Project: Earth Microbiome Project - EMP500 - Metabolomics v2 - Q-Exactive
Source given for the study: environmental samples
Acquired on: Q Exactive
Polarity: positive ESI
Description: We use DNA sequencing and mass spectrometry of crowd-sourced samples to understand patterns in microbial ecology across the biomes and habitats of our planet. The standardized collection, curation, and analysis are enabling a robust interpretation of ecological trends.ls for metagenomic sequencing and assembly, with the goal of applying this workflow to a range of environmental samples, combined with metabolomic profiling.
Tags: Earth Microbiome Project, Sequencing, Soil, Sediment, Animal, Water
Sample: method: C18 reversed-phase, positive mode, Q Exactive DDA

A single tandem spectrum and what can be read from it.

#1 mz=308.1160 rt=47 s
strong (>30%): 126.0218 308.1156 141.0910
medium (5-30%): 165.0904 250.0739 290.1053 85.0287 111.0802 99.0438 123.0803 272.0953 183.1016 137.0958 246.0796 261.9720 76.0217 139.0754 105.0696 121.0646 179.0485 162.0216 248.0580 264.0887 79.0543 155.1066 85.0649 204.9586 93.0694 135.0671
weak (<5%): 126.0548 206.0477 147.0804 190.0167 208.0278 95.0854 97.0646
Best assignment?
Best ion formula, uncertain: C12H22NO6S+.
Peaks:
- 76.0217 C2H6NS+
- 79.0543 C6H7+
- 85.0287 C4H5O2+
- 85.0649 C5H9O+
- 93.0694 C7H9+
- 95.0854 C7H11+
- 97.0646 C6H9O+
- 99.0438 C5H7O2+
- 105.0696 C8H9+
- 111.0802 C7H11O+ (loss of C5H11NO5S)
- 121.0646 C8H9O+ (loss of C4H13NO5S)
- 123.0803 C8H11O+ (loss of C4H11NO5S)
- 126.0218 C2H8NO3S+ (loss of C10H14O3)
- 126.0548 C6H8NO2+ (loss of C6H14O4S)
- 137.0958 C9H13O+ (loss of C3H9NO5S)
- 139.0754 C8H11O2+ (loss of C4H11NO4S)
- 141.0910 C8H13O2+ (loss of C4H9NO4S)
- 147.0804 C10H11O+ (loss of C2H11NO5S)
- 155.1066 C9H15O2+ (loss of C3H7NO4S)
- 162.0216 C5H8NO3S+ (loss of C7H14O3)
- 165.0904 C10H13O2+ (loss of C2H9NO4S)
- 183.1016 C10H15O3+ (loss of C2H7NO3S)
- 190.0167 C6H8NO4S+ (loss of C6H14O2)
- 206.0477 C7H12NO4S+ (loss of C5H10O2)
- 208.0278 C6H10NO5S+ (loss of C6H12O)
- 246.0796 C10H16NO4S+ (loss of C2H6O2)
- 248.0580 C9H14NO5S+ (loss of C3H8O)
- 250.0739 C9H16NO5S+ (loss of C3H6O)
- 272.0953 C12H18NO4S+ (loss of 2 H2O)
- 290.1053 C12H20NO5S+ (loss of H2O)
- 308.1156 precursor
